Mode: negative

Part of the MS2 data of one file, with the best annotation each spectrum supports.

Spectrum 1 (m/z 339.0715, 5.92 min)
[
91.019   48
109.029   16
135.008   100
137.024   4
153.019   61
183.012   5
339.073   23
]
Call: Composition C15H15O9-; not identified further. (p = 1.00).
Peak assignments: 109.029: C6H5O2- | 153.019: C7H5O4- | 339.073: C15H15O9- precursor

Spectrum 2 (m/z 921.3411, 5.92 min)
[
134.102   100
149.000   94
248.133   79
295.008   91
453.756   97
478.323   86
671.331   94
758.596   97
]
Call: Unassigned.

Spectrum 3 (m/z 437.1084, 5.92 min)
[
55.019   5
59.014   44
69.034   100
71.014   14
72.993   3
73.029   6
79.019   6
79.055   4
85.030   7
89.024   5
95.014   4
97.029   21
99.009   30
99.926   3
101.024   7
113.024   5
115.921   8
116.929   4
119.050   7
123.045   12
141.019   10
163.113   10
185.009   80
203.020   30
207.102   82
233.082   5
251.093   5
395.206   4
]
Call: Best ion formula, uncertain: C20H21O11-. (p = 0.83).
Peak assignments: 55.019: C3H3O- | 59.014: C2H3O2- | 69.034: C4H5O- | 71.014: C3H3O2- | 73.029: C3H5O2- | 79.019: C5H3O- | 85.030: C4H5O2- | 89.024: C3H5O3- | 95.014: C5H3O2- | 97.029: C5H5O2- | 99.009: C4H3O3- | 101.024: C4H5O3- | 113.024: C5H5O3- | 119.050: C8H7O- | 123.045: C7H7O2- | 141.019: C6H5O4- | 163.113: C11H15O- | 185.009: C7H5O6- | 203.020: C7H7O7- | 207.102: C12H15O3- | 233.082: C13H13O4- | 251.093: C13H15O5-

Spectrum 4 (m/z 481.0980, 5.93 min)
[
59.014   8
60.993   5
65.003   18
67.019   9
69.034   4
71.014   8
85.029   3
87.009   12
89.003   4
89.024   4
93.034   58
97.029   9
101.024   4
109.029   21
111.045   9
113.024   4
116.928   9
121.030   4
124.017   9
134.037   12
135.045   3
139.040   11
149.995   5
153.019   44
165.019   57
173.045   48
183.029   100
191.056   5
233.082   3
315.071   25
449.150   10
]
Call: Composition C21H21O13-; not identified further. (p = 0.90).
Peak assignments: 59.014: C2H3O2- | 60.993: CHO3- | 65.003: C4HO- | 67.019: C4H3O- | 71.014: C3H3O2- | 87.009: C3H3O3- | 93.034: C6H5O- | 97.029: C5H5O2- | 109.029: C6H5O2- | 111.045: C6H7O2- | 134.037: C8H6O2-• | 139.040: C7H7O3- | 153.019: C7H5O4- | 165.019: C8H5O4- | 173.045: C7H9O5- | 183.029: C8H7O5- | 191.056: C7H11O6- | 315.071: C13H15O9-

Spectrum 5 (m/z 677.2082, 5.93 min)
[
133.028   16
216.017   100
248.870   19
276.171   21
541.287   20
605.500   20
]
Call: Unassigned.

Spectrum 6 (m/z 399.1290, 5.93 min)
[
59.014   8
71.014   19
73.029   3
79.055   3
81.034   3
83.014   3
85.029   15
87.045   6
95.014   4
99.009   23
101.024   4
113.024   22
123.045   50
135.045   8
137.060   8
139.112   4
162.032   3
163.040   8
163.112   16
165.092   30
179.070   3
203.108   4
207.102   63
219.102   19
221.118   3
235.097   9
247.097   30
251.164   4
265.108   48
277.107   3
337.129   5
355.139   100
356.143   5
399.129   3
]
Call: C18H23O10-; most likely C18H24O10 as [M-H]-. No structure assigned. (p = 0.99).
Peak assignments: 59.014: C2H3O2- | 71.014: C3H3O2- | 85.029: C4H5O2- | 87.045: C4H7O2- | 99.009: C4H3O3- | 113.024: C5H5O3- | 123.045: C7H7O2- | 135.045: C8H7O2- | 137.060: C8H9O2- | 163.040: C9H7O3- | 163.112: C11H15O- | 165.092: C10H13O2- | 207.102: C12H15O3- | 219.102: C13H15O3- | 235.097: C13H15O4- | 247.097: C14H15O4- | 265.108: C14H17O5- | 337.129: C17H21O7- (loss of CH2O3) | 355.139: C17H23O8- (loss of CO2) | 399.129: C18H23O10- precursor

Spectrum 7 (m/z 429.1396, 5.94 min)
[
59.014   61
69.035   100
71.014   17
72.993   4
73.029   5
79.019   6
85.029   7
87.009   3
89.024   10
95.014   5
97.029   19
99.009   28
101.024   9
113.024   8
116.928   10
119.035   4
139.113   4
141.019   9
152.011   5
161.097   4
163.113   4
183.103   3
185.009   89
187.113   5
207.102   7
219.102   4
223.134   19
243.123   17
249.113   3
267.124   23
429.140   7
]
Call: C19H25O11-; most likely C19H26O11 as [M-H]-. No structure assigned. (p = 0.98).
Peak assignments: 59.014: C2H3O2- | 69.035: C4H5O- | 71.014: C3H3O2- | 72.993: C2HO3- | 73.029: C3H5O2- | 79.019: C5H3O- | 85.029: C4H5O2- | 89.024: C3H5O3- | 95.014: C5H3O2- | 97.029: C5H5O2- | 99.009: C4H3O3- | 101.024: C4H5O3- | 113.024: C5H5O3- | 139.113: C9H15O- | 141.019: C6H5O4- | 161.097: C11H13O- | 163.113: C11H15O- | 185.009: C7H5O6- | 187.113: C13H15O- | 207.102: C12H15O3- | 219.102: C13H15O3- | 223.134: C13H19O3- | 243.123: C12H19O5- | 267.124: C14H19O5- | 429.140: C19H25O11- precursor

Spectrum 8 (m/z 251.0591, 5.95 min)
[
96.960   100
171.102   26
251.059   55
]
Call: C9H15O6S-; most likely C9H16O6S as [M-H]-. No structure assigned. (p = 1.00).
Peak assignments: 96.960: HO4S- | 171.102: C9H15O3- (loss of SO3) | 251.059: C9H15O6S- precursor

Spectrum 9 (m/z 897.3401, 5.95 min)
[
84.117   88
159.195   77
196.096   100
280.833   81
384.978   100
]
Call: No confident match or formula.

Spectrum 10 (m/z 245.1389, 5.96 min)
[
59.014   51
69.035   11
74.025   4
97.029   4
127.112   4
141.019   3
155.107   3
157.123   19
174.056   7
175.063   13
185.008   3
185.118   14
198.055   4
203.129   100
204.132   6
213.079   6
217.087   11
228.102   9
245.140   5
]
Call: Composition C12H21O5-; not identified further. (p = 1.00).
Peak assignments: 59.014: C2H3O2- | 69.035: C4H5O- | 157.123: C9H17O2- (loss of C3H4O3) | 185.118: C10H17O3- (loss of C2H4O2) | 203.129: C10H19O4- (loss of C2H2O) | 245.140: C12H21O5- precursor

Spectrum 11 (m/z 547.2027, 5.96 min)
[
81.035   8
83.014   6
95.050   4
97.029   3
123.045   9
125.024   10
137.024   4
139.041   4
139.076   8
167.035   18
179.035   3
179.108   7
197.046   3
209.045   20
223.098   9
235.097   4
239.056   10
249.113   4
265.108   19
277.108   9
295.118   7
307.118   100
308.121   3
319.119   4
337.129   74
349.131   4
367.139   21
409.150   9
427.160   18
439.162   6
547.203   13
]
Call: C24H35O14-; most likely C24H36O14 as [M-H]-. No structure assigned. (p = 0.99).
Peak assignments: 81.035: C5H5O- | 83.014: C4H3O2- | 95.050: C6H7O- | 123.045: C7H7O2- | 125.024: C6H5O3- | 137.024: C7H5O3- | 139.076: C8H11O2- | 167.035: C8H7O4- | 179.108: C11H15O2- | 209.045: C10H9O5- | 223.098: C12H15O4- | 239.056: C11H11O6- | 265.108: C14H17O5- | 277.108: C15H17O5- | 295.118: C15H19O6- | 307.118: C16H19O6- | 319.119: C17H19O6- | 337.129: C17H21O7- | 367.139: C18H23O8- | 409.150: C20H25O9- | 427.160: C20H27O10- | 547.203: C24H35O14- precursor

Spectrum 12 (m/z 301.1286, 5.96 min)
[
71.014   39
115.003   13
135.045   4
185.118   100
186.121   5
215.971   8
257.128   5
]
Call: C14H21O7-; most likely C14H22O7 as [M-H]-. No structure assigned. (p = 0.98).
Peak assignments: 71.014: C3H3O2- | 115.003: C4H3O4- | 135.045: C8H7O2- | 185.118: C10H17O3-

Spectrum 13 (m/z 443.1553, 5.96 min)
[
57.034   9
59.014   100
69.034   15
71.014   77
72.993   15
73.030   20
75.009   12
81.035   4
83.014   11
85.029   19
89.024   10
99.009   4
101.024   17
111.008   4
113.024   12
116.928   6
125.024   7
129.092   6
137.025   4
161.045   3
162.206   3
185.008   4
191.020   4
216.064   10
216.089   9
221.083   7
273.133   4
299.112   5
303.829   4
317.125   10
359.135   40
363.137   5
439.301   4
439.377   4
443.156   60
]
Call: C20H27O11-; most likely C20H28O11 as [M-H]-. No structure assigned. (p = 0.86).
Peak assignments: 57.034: C3H5O- | 59.014: C2H3O2- | 69.034: C4H5O- | 71.014: C3H3O2- | 72.993: C2HO3- | 73.030: C3H5O2- | 75.009: C2H3O3- | 81.035: C5H5O- | 83.014: C4H3O2- | 85.029: C4H5O2- | 89.024: C3H5O3- | 101.024: C4H5O3- | 113.024: C5H5O3- | 125.024: C6H5O3- | 129.092: C7H13O2- | 273.133: C13H21O6- | 299.112: C14H19O7- | 359.135: C16H23O9- (loss of C4H4O2) | 443.156: C20H27O11- precursor

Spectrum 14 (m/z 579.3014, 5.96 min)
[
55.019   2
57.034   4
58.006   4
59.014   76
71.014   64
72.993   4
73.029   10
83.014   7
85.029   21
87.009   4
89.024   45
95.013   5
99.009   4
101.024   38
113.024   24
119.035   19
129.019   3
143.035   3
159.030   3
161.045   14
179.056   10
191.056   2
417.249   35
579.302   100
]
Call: Composition C27H47O13-; not identified further. (p = 1.00).
Peak assignments: 57.034: C3H5O- | 59.014: C2H3O2- | 71.014: C3H3O2- | 72.993: C2HO3- | 73.029: C3H5O2- | 83.014: C4H3O2- | 85.029: C4H5O2- | 87.009: C3H3O3- | 89.024: C3H5O3- | 95.013: C5H3O2- | 99.009: C4H3O3- | 101.024: C4H5O3- | 113.024: C5H5O3- | 119.035: C4H7O4- | 143.035: C6H7O4- | 161.045: C6H9O5- | 179.056: C6H11O6- | 417.249: C21H37O8- | 579.302: C27H47O13- precursor

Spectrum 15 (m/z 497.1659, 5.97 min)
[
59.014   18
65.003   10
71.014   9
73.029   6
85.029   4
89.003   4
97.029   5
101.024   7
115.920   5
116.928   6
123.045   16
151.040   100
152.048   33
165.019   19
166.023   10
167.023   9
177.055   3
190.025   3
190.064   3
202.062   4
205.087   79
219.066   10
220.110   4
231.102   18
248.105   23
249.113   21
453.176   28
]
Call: Best ion formula, uncertain: C23H29O12-. (p = 0.81).
Peak assignments: 59.014: C2H3O2- | 65.003: C4HO- | 71.014: C3H3O2- | 73.029: C3H5O2- | 97.029: C5H5O2- | 101.024: C4H5O3- | 123.045: C7H7O2- | 151.040: C8H7O3- | 152.048: C8H8O3-• | 165.019: C8H5O4- | 205.087: C12H13O3- | 219.066: C12H11O4- | 231.102: C14H15O3- | 248.105: C14H16O4-• | 249.113: C14H17O4- | 453.176: C22H29O10- (loss of CO2)

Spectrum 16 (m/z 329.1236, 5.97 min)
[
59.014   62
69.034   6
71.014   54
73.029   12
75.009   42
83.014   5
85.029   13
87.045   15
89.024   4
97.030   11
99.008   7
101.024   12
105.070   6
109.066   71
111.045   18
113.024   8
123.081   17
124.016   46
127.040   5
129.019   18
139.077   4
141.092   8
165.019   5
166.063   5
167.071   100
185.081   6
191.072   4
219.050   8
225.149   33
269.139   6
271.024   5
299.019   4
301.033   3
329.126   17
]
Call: C15H21O8-; most likely C15H22O8 as [M-H]-. No structure assigned. (p = 0.84).
Peak assignments: 59.014: C2H3O2- | 69.034: C4H5O- | 71.014: C3H3O2- | 73.029: C3H5O2- | 75.009: C2H3O3- | 83.014: C4H3O2- | 85.029: C4H5O2- | 87.045: C4H7O2- | 89.024: C3H5O3- | 97.030: C5H5O2- | 99.008: C4H3O3- | 101.024: C4H5O3- | 105.070: C8H9- | 109.066: C7H9O- | 111.045: C6H7O2- | 113.024: C5H5O3- | 123.081: C8H11O- | 124.016: C6H4O3-• | 127.040: C6H7O3- | 129.019: C5H5O4- | 139.077: C8H11O2- | 141.092: C8H13O2- | 165.019: C8H5O4- | 167.071: C9H11O3- | 185.081: C9H13O4- | 191.072: C11H11O3- | 219.050: C8H11O7- | 329.126: C15H21O8- precursor

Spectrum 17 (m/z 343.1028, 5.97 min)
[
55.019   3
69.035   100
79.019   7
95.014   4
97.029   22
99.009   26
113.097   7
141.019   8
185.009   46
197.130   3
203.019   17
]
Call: C15H19O9-; most likely C15H20O9 as [M-H]-. No structure assigned. (p = 0.98).
Peak assignments: 69.035: C4H5O- | 79.019: C5H3O- | 97.029: C5H5O2- | 99.009: C4H3O3- | 113.097: C7H13O- | 141.019: C6H5O4- | 185.009: C7H5O6- | 203.019: C7H7O7-

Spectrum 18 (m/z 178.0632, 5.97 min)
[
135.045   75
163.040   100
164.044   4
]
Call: Not annotated.
